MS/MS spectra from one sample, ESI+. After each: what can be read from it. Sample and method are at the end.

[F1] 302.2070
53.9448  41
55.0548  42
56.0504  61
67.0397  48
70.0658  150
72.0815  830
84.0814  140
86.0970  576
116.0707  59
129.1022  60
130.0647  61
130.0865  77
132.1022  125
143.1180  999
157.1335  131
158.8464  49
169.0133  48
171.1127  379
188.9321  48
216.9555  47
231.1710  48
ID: Ion C14H28N3O4+, likely [M+H]+ of C14H27N3O4; structure open. RT 1.9 min.
Possible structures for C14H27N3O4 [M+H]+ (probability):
  Ala-Val-Ile, CCC(C)C(NC(=O)C(NC(=O)C(C)N)C(C)C)C(=O)O (0.17)
  Ala-Val-Leu, CC(C)CC(NC(=O)C(NC(=O)C(C)N)C(C)C)C(=O)O (0.12)
  something else (0.71)
Annotated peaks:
  231.1710: C11H23N2O3+ (C3H5NO lost)
  171.1127: C8H15N2O2+
  157.1335: C8H17N2O+
  143.1180: C7H15N2O+
  132.1022: C6H14NO2+
  130.0865: C6H12NO2+
  130.0647: C9H8N+
  129.1022: C6H13N2O+
  116.0707: C5H10NO2+
  86.0970: C5H12N+
  84.0814: C5H10N+
  72.0815: C4H10N+
  70.0658: C4H8N+
  56.0504: C3H6N+
  55.0548: C4H7+

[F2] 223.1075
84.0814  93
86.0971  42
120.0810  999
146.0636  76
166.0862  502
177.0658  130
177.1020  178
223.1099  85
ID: C11H14N2O3, [M+H]+: Glycyl-L-phenylalanine or an isomer (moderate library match). NCC(=O)NC(Cc1ccccc1)C(=O)O. RT 0.7 min.
Annotated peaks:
  223.1099: C11H15N2O3+ (precursor)
  177.1020: C10H13N2O+ (CH2O2 lost)
  166.0862: C9H12NO2+ (C2H3NO lost)
  120.0810: C8H10N+

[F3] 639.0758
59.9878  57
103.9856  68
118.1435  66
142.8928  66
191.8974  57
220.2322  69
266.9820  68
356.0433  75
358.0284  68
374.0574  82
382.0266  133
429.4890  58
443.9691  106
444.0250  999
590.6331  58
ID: Unassigned. RT 1.5 min.

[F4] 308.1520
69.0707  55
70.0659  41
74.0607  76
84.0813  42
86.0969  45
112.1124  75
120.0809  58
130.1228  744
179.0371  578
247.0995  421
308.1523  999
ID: [M+H]+ of Cletoquine (C16H22ClN3O); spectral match. CC(CCCNCCO)Nc1ccnc2cc(Cl)ccc12 Isomers are not excluded. RT 1.0 min.
Annotated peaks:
  308.1523: C16H23ClN3O+ (precursor)
  247.0995: C14H16ClN2+ (C2H7NO lost)
  179.0371: C9H8ClN2+
  130.1228: C7H16NO+
  112.1124: C7H14N+
  84.0813: C5H10N+
  74.0607: C3H8NO+
  69.0707: C5H9+

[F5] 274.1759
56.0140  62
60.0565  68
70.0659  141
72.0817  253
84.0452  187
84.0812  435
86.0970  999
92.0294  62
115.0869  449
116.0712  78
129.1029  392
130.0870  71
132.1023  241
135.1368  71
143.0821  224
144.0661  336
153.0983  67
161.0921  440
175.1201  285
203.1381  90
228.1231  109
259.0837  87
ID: Ion C12H24N3O4+, likely [M+H]+ of C12H23N3O4; structure open. RT 0.7 min.
Annotated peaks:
  228.1231: C11H18NO4+ (CH6N2 lost)
  161.0921: C6H13N2O3+
  144.0661: C6H10NO3+
  143.0821: C6H11N2O2+
  132.1023: C6H14NO2+
  130.0870: C6H12NO2+
  129.1029: C6H13N2O+
  116.0712: C5H10NO2+
  115.0869: C5H11N2O+
  86.0970: C5H12N+
  84.0812: C5H10N+
  84.0452: C4H6NO+
  72.0817: C4H10N+
  70.0659: C4H8N+
  56.0140: C2H2NO+

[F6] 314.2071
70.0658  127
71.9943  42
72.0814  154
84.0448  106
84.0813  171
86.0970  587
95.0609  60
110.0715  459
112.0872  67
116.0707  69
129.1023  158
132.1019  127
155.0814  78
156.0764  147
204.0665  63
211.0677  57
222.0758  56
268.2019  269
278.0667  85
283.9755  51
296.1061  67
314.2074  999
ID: The ion is C15H28N3O4+. RT 0.9 min.
Annotated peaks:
  314.2074: C15H28N3O4+ (precursor)
  268.2019: C14H26N3O2+ (CH2O2 lost)
  156.0764: C6H10N3O2+
  155.0814: C7H11N2O2+
  132.1019: C6H14NO2+
  129.1023: C6H13N2O+
  116.0707: C5H10NO2+
  112.0872: C5H10N3+
  110.0715: C5H8N3+
  95.0609: C5H7N2+
  86.0970: C5H12N+
  84.0813: C5H10N+
  84.0448: C4H6NO+
  72.0814: C4H10N+
  70.0658: C4H8N+

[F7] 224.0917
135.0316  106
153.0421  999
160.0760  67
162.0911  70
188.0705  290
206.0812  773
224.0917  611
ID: The ion is C11H14NO4+. RT 1.1 min.
Annotated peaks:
  224.0917: C11H14NO4+ (precursor)
  206.0812: C11H12NO3+ (H2O lost)
  188.0705: C11H10NO2+ (2 H2O lost)
  162.0911: C10H12NO+ (CH2O3 lost)
  160.0760: C10H10NO+ (CH2O2 + H2O lost)
  153.0421: C7H7NO3+•
  135.0316: C7H5NO2+•

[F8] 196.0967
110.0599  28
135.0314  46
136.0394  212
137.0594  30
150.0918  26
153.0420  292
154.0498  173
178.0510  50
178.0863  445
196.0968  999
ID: Ion C10H14NO3+, likely [M+H]+ of C10H13NO3; structure open. RT 0.9 min.
Annotated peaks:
  196.0968: C10H14NO3+ (precursor)
  178.0863: C10H12NO2+ (H2O lost)
  154.0498: C7H8NO3+ (C3H6 lost)
  153.0420: C7H7NO3+•
  150.0918: C9H12NO+ (CH2O2 lost)
  137.0594: C8H9O2+ (C2H5NO lost)
  136.0394: C7H6NO2+ (C3H8O lost)
  135.0314: C7H5NO2+•
  110.0599: C6H8NO+ (C4H6O2 lost)

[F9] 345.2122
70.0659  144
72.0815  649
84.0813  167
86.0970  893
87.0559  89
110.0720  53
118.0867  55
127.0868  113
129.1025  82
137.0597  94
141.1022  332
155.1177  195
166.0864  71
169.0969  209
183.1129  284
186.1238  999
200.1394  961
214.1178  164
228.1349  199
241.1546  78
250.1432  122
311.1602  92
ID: Ion C15H29N4O5+, likely [M+H]+ of C15H28N4O5; structure open. RT 1.9 min.
Annotated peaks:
  241.1546: C12H21N2O3+
  228.1349: C10H18N3O3+
  200.1394: C9H18N3O2+
  186.1238: C8H16N3O2+
  183.1129: C9H15N2O2+
  169.0969: C8H13N2O2+
  166.0864: C9H12NO2+
  155.1177: C8H15N2O+
  141.1022: C7H13N2O+
  137.0597: C8H9O2+
  129.1025: C6H13N2O+
  127.0868: C6H11N2O+
  118.0867: C5H12NO2+
  110.0720: C5H8N3+
  87.0559: C3H7N2O+
  86.0970: C5H12N+
  84.0813: C5H10N+
  72.0815: C4H10N+
  70.0659: C4H8N+

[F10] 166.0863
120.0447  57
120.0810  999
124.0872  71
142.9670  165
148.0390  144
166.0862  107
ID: The ion is C9H12NO2+. Possibly formed in the source. RT 0.9 min.
Annotated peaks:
  166.0862: C9H12NO2+ (precursor)
  120.0810: C8H10N+ (CH2O2 lost)
  120.0447: C7H6NO+ (C2H6O lost)

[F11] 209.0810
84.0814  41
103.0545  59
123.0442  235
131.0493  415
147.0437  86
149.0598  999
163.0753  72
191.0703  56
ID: The ion is C11H13O4+. RT 1.2 min.
Annotated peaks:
  191.0703: C11H11O3+ (H2O lost)
  163.0753: C10H11O2+ (CH2O2 lost)
  149.0598: C9H9O2+ (C2H4O2 lost)
  147.0437: C9H7O2+ (C2H6O2 lost)
  131.0493: C9H7O+ (C2H6O3 lost)
  123.0442: C7H7O2+ (C4H6O2 lost)
  103.0545: C8H7+

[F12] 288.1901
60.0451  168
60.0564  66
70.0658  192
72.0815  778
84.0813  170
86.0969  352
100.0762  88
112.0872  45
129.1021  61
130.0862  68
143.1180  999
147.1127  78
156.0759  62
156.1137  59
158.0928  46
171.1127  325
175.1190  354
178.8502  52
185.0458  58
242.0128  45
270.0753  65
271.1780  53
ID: Ion C13H26N3O4+, likely [M+H]+ of C13H25N3O4; structure open. RT 0.8 min.
Possible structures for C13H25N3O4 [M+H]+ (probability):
  Gly-Ile-Val, CCC(C)C(NC(=O)CN)C(=O)NC(C(=O)O)C(C)C (0.30)
  Gly-Leu-Val, CC(C)CC(NC(=O)CN)C(=O)NC(C(=O)O)C(C)C (0.08)
  something else (0.62)
Annotated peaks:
  171.1127: C8H15N2O2+
  158.0928: C6H12N3O2+
  156.1137: C7H14N3O+
  147.1127: C6H15N2O2+
  143.1180: C7H15N2O+
  130.0862: C6H12NO2+
  129.1021: C6H13N2O+
  112.0872: C5H10N3+
  100.0762: C5H10NO+
  86.0969: C5H12N+
  84.0813: C5H10N+
  72.0815: C4H10N+
  70.0658: C4H8N+
  60.0451: C2H6NO+

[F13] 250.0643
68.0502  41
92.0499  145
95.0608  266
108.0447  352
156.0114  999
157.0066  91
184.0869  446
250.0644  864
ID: [M+H]+, C11H11N3O2S, Nc1ccc(S(=O)(=O)Nc2ccccn2)cc1, Sulfapyridine [level 2]. RT 1.3 min.
Annotated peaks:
  250.0644: C11H12N3O2S+ (precursor)
  184.0869: C11H10N3+ (H2O2S lost)
  157.0066: C5H5N2O2S+ (C6H7N lost)
  156.0114: C6H6NO2S+ (C5H6N2 lost)
  108.0447: C6H6NO+
  95.0608: C5H7N2+
  92.0499: C6H6N+

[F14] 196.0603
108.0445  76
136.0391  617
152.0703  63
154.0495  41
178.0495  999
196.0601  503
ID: Ion C9H10NO4+, likely [M+H]+ of C9H9NO4; structure open. RT 1.4 min.
Annotated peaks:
  196.0601: C9H10NO4+ (precursor)
  178.0495: C9H8NO3+ (H2O lost)
  154.0495: C7H8NO3+ (C2H2O lost)
  152.0703: C8H10NO2+ (CO2 lost)
  136.0391: C7H6NO2+ (C2H4O2 lost)
  108.0445: C6H6NO+ (C3H4O3 lost)

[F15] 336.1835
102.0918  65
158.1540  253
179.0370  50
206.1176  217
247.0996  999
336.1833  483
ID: [M+H]+, C18H26ClN3O, C(CC(C)Nc1ccnc2cc(Cl)ccc12)CN(CC)CCO, Hydroxychloroquine [level 2]. RT 1.3 min.
Annotated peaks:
  336.1833: C18H27ClN3O+ (precursor)
  247.0996: C14H16ClN2+ (C4H11NO lost)
  179.0370: C9H8ClN2+
  158.1540: C9H20NO+
  102.0918: C5H12NO+

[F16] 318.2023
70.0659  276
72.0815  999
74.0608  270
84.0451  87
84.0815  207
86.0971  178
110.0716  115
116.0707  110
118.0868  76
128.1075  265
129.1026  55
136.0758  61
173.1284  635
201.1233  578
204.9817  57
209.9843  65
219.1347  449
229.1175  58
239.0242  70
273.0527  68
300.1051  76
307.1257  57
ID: Ion C14H28N3O5+, likely [M+H]+ of C14H27N3O5; structure open. RT 1.1 min.
Possible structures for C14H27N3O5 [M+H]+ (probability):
  Val-Thr-Val, CC(C)C(N)C(=O)NC(C(=O)NC(C(=O)O)C(C)C)C(C)O (0.49)
  something else (0.51)
Annotated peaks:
  219.1347: C9H19N2O4+ (C5H9NO lost)
  201.1233: C9H17N2O3+
  173.1284: C8H17N2O2+
  136.0758: C8H10NO+
  129.1026: C6H13N2O+
  128.1075: C7H14NO+
  118.0868: C5H12NO2+
  116.0707: C5H10NO2+
  110.0716: C5H8N3+
  86.0971: C5H12N+
  84.0815: C5H10N+
  84.0451: C4H6NO+
  74.0608: C3H8NO+
  72.0815: C4H10N+
  70.0659: C4H8N+

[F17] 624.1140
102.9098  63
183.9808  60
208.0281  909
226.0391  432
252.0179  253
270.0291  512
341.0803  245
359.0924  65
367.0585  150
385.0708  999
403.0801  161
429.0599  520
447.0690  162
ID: Unknown. RT 1.4 min.

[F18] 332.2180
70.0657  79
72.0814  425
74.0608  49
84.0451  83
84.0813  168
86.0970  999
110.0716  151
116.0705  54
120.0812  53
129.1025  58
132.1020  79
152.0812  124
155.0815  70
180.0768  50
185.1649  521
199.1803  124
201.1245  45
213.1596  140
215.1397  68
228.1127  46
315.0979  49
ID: Ion C15H30N3O5+, likely [M+H]+ of C15H29N3O5; structure open. RT 0.7 min.
Possible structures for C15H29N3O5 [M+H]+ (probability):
  Leu-Val-Thr, CC(C)CC(N)C(=O)NC(C(=O)NC(C(=O)O)C(C)O)C(C)C (0.09)
  Ile-Val-Thr, CCC(C)C(N)C(=O)NC(C(=O)NC(C(=O)O)C(C)O)C(C)C (0.03)
  something else (0.88)
Annotated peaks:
  215.1397: C10H19N2O3+
  213.1596: C11H21N2O2+
  201.1245: C9H17N2O3+
  199.1803: C11H23N2O+
  185.1649: C10H21N2O+
  180.0768: C8H10N3O2+
  155.0815: C7H11N2O2+
  152.0812: C7H10N3O+
  132.1020: C6H14NO2+
  129.1025: C6H13N2O+
  120.0812: C8H10N+
  116.0705: C5H10NO2+
  110.0716: C5H8N3+
  86.0970: C5H12N+
  84.0813: C5H10N+
  84.0451: C4H6NO+
  74.0608: C3H8NO+
  72.0814: C4H10N+
  70.0657: C4H8N+

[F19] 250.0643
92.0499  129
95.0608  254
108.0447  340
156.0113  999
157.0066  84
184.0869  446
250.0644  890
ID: [M+H]+ of Sulfapyridine (C11H11N3O2S); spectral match. Nc1ccc(S(=O)(=O)Nc2ccccn2)cc1. RT 1.9 min.
Annotated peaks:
  250.0644: C11H12N3O2S+ (precursor)
  184.0869: C11H10N3+ (H2O2S lost)
  157.0066: C5H5N2O2S+ (C6H7N lost)
  156.0113: C6H6NO2S+ (C5H6N2 lost)
  108.0447: C6H6NO+
  95.0608: C5H7N2+
  92.0499: C6H6N+

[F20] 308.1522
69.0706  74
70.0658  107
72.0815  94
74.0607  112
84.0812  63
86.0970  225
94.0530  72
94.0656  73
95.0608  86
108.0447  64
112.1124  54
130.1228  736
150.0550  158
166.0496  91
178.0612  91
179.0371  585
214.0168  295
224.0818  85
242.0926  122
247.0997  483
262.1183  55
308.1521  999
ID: [M+H]+ of C16H22ClN3O: Cletoquine, CC(CCCNCCO)Nc1ccnc2cc(Cl)ccc12. RT 1.6 min.
Possible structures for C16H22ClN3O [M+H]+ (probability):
  Cletoquine, CC(CCCNCCO)Nc1ccnc2cc(Cl)ccc12 (0.99)
  something else (0.01)
Annotated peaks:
  308.1521: C16H23ClN3O+ (precursor)
  247.0997: C14H16ClN2+ (C2H7NO lost)
  179.0371: C9H8ClN2+
  130.1228: C7H16NO+
  112.1124: C7H14N+
  108.0447: C6H6NO+
  95.0608: C5H7N2+
  94.0656: C6H8N+
  86.0970: C5H12N+
  84.0812: C5H10N+
  74.0607: C3H8NO+
  72.0815: C4H10N+
  70.0658: C4H8N+
  69.0706: C5H9+

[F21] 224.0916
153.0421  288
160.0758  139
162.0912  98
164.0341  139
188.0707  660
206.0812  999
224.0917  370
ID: Ion C11H14NO4+, likely [M+H]+ of C11H13NO4; structure open. RT 1.9 min.
Annotated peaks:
  224.0917: C11H14NO4+ (precursor)
  206.0812: C11H12NO3+ (H2O lost)
  188.0707: C11H10NO2+ (2 H2O lost)
  164.0341: C8H6NO3+ (C3H8O lost)
  162.0912: C10H12NO+ (CH2O3 lost)
  160.0758: C10H10NO+ (CH2O2 + H2O lost)
  153.0421: C7H7NO3+•

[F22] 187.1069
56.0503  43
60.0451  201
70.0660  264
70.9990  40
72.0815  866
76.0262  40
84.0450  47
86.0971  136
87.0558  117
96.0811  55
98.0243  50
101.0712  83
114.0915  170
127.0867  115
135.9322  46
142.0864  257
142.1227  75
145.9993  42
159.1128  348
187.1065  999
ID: The ion is C8H15N2O3+. RT 1.9 min.
Possible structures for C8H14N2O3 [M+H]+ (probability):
  3-(hydroxymethyl)-6-propan-2-ylpiperazine-2,5-dione, CC(C)C1NC(=O)C(CO)NC1=O (0.26)
  something else (0.74)
Annotated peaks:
  187.1065: C8H15N2O3+ (precursor)
  159.1128: C7H15N2O2+ (CO lost)
  142.0864: C7H12NO2+ (CH3NO lost)
  127.0867: C6H11N2O+ (C2H4O2 lost)
  114.0915: C6H12NO+ (C2H3NO2 lost)
  101.0712: C4H9N2O+ (C4H6O2 lost)
  98.0243: C4H4NO2+ (C4H11NO lost)
  96.0811: C6H10N+ (C2H5NO3 lost)
  87.0558: C3H7N2O+
  86.0971: C5H12N+
  84.0450: C4H6NO+
  72.0815: C4H10N+
  70.0660: C4H8N+
  60.0451: C2H6NO+
  56.0503: C3H6N+

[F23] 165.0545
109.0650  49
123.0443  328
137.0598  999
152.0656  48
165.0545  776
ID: The ion is C9H9O3+. RT 1.3 min.
Annotated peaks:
  165.0545: C9H9O3+ (precursor)
  137.0598: C8H9O2+ (CO lost)
  123.0443: C7H7O2+ (C2H2O lost)
  109.0650: C7H9O+ (C2O2 lost)

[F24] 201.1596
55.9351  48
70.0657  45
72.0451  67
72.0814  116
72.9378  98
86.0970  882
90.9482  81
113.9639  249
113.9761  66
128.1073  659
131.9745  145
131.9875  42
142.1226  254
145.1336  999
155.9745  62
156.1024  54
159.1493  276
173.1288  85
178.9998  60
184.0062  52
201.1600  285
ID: [M+H]+ of C10H20N2O2; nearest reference C(=O)(CC)NCCCCCNC(C)=O, or a close isomer. RT 1.2 min.
Annotated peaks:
  201.1600: C10H21N2O2+ (precursor)
  159.1493: C8H19N2O+ (C2H2O lost)
  145.1336: C7H17N2O+ (C3H4O lost)
  142.1226: C8H16NO+ (C2H5NO lost)
  128.1073: C7H14NO+ (C3H7NO lost)
  86.0970: C5H12N+
  72.0814: C4H10N+
  72.0451: C3H6NO+
  70.0657: C4H8N+

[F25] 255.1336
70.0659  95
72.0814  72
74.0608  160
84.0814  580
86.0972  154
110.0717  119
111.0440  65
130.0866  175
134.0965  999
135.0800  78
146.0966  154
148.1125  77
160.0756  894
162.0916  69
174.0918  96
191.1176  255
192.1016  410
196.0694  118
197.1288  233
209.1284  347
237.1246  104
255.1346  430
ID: The ion is C12H19N2O4+. RT 0.9 min.
Annotated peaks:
  255.1346: C12H19N2O4+ (precursor)
  237.1246: C12H17N2O3+ (H2O lost)
  209.1284: C11H17N2O2+ (CH2O2 lost)
  197.1288: C10H17N2O2+ (C2H2O2 lost)
  192.1016: C11H14NO2+ (CH5NO2 lost)
  191.1176: C11H15N2O+ (CH2O2 + H2O lost)
  174.0918: C11H12NO+ (CH7NO3 lost)
  162.0916: C10H12NO+ (C2H7NO3 lost)
  160.0756: C10H10NO+ (C2H9NO3 lost)
  148.1125: C10H14N+
  146.0966: C10H12N+
  135.0800: C9H11O+
  134.0965: C9H12N+
  130.0866: C6H12NO2+
  111.0440: C6H7O2+
  86.0972: C5H12N+
  84.0814: C5H10N+
  74.0608: C3H8NO+
  72.0814: C4H10N+
  70.0659: C4H8N+

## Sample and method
Sample origin: Homo sapiens
MS platform: Q Exactive
Study design: Pilot study of an anti-inflammatory diet in patients with active rheumatoid arthritis. Plasma and fecal samples were collected from each patient at three time points (T1, T2, T3) during the diet. Food items and blanks were also run.
This injection: treatment: anti-inflammatory diet; clinical group: rheumatoid arthritis; material: feces; method: C18 reverse phase, ESI positive, Q Exactive; extract: methanol-water (1:1); time: visit T1
Study: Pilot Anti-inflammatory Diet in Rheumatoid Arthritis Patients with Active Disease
